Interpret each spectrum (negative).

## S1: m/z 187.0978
x=57.0345 y=5 <C3H5O->
x=97.0660 y=12 <C6H9O- (C3H6O3 lost)>
x=123.0819 y=6 <C8H11O- (CH2O2 + H2O lost)>
x=125.0973 y=100 <C8H13O- (CH2O3 lost)>
x=126.1008 y=4
x=169.0870 y=2 <C9H13O3- (H2O lost)>
x=187.0977 y=40 <C9H15O4- (precursor)>
Annotation: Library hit: Azelaic acid; C9H16O4; [M-H]-; O=C(O)CCCCCCCC(=O)O. Shorthand FA 9:1;O2. Class: Lipids and lipid-like molecules / Fatty Acyls. Energy setting: 27.5.

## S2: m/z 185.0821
x=59.0138 y=2
x=69.0345 y=3 <C4H5O->
x=79.9576 y=4
x=83.0503 y=2
x=95.0501 y=2
x=113.0243 y=1
x=121.0662 y=6 <C8H9O- (CH2O2 + H2O lost)>
x=123.0818 y=57 <C8H11O- (CH2O3 lost)>
x=124.0848 y=2
x=141.0923 y=59 <C8H13O2- (CO2 lost)>
x=142.0658 y=2
x=142.0956 y=3
x=167.0715 y=13 <C9H11O3- (H2O lost)>
x=185.0820 y=100 <C9H13O4- (precursor)>
Annotation: Ion formula C9H13O4-; adduct and structure open. Estimated probability 1.00. Energy setting: 27.5.

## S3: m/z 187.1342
x=59.0139 y=2 <C2H3O2->
x=97.0659 y=1 <C6H9O- (C4H10O2 lost)>
x=99.0817 y=1 <C6H11O- (C4H8O2 lost)>
x=111.0817 y=1 <C7H11O- (C3H8O2 lost)>
x=123.0819 y=1 <C8H11O- (C2H8O2 lost)>
x=125.0975 y=9 <C8H13O- (C2H6O2 lost)>
x=141.1287 y=3 <C9H17O- (CH2O2 lost)>
x=145.0875 y=2 <C7H13O3- (C3H6 lost)>
x=169.1239 y=1 <C10H17O2- (H2O lost)>
x=185.1179 y=1
x=187.1341 y=100 <C10H19O3- (precursor)>
Annotation: Ion formula C10H19O3-; adduct and structure open. Estimated probability 1.00. Energy setting: 27.5.

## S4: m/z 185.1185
x=59.0137 y=1 <C2H3O2->
x=69.0346 y=6 <C4H5O->
x=139.1130 y=10 <C9H15O- (CH2O2 lost)>
x=140.1162 y=1
x=141.0923 y=1 <C8H13O2- (C2H4O lost)>
x=141.1281 y=1 <C9H17O- (CO2 lost)>
x=143.0503 y=1
x=145.0297 y=1
x=185.1184 y=100 <C10H17O3- (precursor)>
Annotation: Ion formula C10H17O3-; adduct and structure open. Estimated probability 0.96. Energy setting: 27.5.

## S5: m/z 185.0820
x=59.0137 y=2
x=69.0318 y=3
x=69.0352 y=3 <C4H5O->
x=83.0505 y=2
x=95.0503 y=1
x=121.0661 y=4 <C8H9O- (CH2O2 + H2O lost)>
x=123.0817 y=50 <C8H11O- (CH2O3 lost)>
x=124.0851 y=2
x=141.0923 y=58 <C8H13O2- (CO2 lost)>
x=142.0956 y=2
x=167.0715 y=12 <C9H11O3- (H2O lost)>
x=185.0820 y=100 <C9H13O4- (precursor)>
Annotation: Ion formula C9H13O4-; adduct and structure open. Estimated probability 1.00. Energy setting: 27.5.

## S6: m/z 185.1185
x=57.0343 y=3 <C3H5O->
x=59.0137 y=4 <C2H3O2->
x=93.1256 y=2
x=97.9537 y=2
x=109.0660 y=6 <C7H9O- (C3H8O2 lost)>
x=123.0815 y=2 <C8H11O- (C2H6O2 lost)>
x=139.1130 y=10 <C9H15O- (CH2O2 lost)>
x=141.0921 y=5 <C8H13O2- (C2H4O lost)>
x=141.1291 y=8 <C9H17O- (CO2 lost)>
x=143.0504 y=5
x=145.0288 y=3
x=185.1186 y=100 <C10H17O3- (precursor)>
Annotation: Ion formula C10H17O3-; adduct and structure open. Estimated probability 0.98. Energy setting: 27.5.

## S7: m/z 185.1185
x=59.0138 y=26 <C2H3O2->
x=71.0139 y=4 <C3H3O2->
x=71.0502 y=6 <C4H7O->
x=115.0402 y=82 <C5H7O3- (C5H10 lost)>
x=116.0437 y=2
x=139.1130 y=2
x=141.1288 y=2
x=143.0500 y=4
x=145.0297 y=2
x=167.1078 y=11 <C10H15O2- (H2O lost)>
x=183.1035 y=2
x=185.1185 y=100 <C10H17O3- (precursor)>
Annotation: Ion formula C10H17O3-; adduct and structure open. Estimated probability 1.00. Energy setting: 27.5.

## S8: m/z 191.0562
x=57.0345 y=5 <C3H5O->
x=59.0138 y=6 <C2H3O2- acetate or sugar cross-ring ion>
x=67.0190 y=2 <C4H3O->
x=71.0139 y=3 <C3H3O2->
x=85.0296 y=54 <C4H5O2->
x=87.0088 y=10 <C3H3O3->
x=93.0347 y=8 <C6H5O- (CH6O5 lost)>
x=109.0298 y=2 <C6H5O2- (CH6O4 lost)>
x=111.0089 y=15
x=111.0451 y=2 <C6H7O2- (CH4O4 lost)>
x=127.0403 y=5 <C6H7O3- (CH2O2 + H2O lost)>
x=171.0307 y=2
x=173.0457 y=2 <C7H9O5- (H2O lost)>
x=191.0562 y=100 <C7H11O6- (precursor)>
Annotation: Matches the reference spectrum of Quinic acid. Formula C7H12O6, ion [M-H]-, structure O=C(O)C1(O)CC(O)C(O)C(O)C1. Class: Organic oxygen compounds > Organooxygen compounds. Energy setting: 27.5.

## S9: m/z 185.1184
x=69.0346 y=5 <C4H5O->
x=80.0418 y=1
x=92.0335 y=1
x=139.1130 y=11 <C9H15O- (CH2O2 lost)>
x=185.1185 y=100 <C10H17O3- (precursor)>
Annotation: Ion formula C10H17O3-; adduct and structure open. Estimated probability 1.00. Energy setting: 27.5.

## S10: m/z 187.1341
x=141.1288 y=3 <C9H17O- (CH2O2 lost)>
x=169.1233 y=1 <C10H17O2- (H2O lost)>
x=185.1185 y=1
x=187.1342 y=100 <C10H19O3- (precursor)>
Annotation: Ion formula C10H19O3-; adduct and structure open. Estimated probability 1.00. Energy setting: 27.5.

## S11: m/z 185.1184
x=52.0354 y=1
x=68.0308 y=1
x=69.0346 y=4 <C4H5O->
x=132.1266 y=1
x=139.1131 y=12 <C9H15O- (CH2O2 lost)>
x=141.1279 y=1 <C9H17O- (CO2 lost)>
x=185.1184 y=100 <C10H17O3- (precursor)>
Annotation: Ion formula C10H17O3-; adduct and structure open. Estimated probability 1.00. Energy setting: 27.5.

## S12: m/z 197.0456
x=78.0111 y=9
x=82.0299 y=10
x=89.0034 y=12
x=91.0191 y=5
x=95.0141 y=6 <C5H3O2->
x=106.0061 y=12
x=121.0297 y=100 <C7H5O2- (C2H4O3 lost)>
x=123.0090 y=27
x=138.0325 y=13 <C7H6O3-•>
x=141.1037 y=8
x=153.0559 y=50 <C8H9O3- (CO2 lost)>
x=166.9987 y=12
x=182.0224 y=29 <C8H6O5-•>
x=197.0457 y=25 <C9H9O5- (precursor)>
Annotation: Neutral formula C9H10O5 ([M-H]-); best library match Syringic acid, SMILES COc1cc(C(=O)O)cc(OC)c1O. Class: Benzene and substituted derivatives. Energy setting: 27.5.

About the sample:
Species named by the depositors: Leonurus japonicus
Acquired on: Q Exactive
Project: Reference metabolome of Leonurus japonicus, several tissues, redundant spectra removed
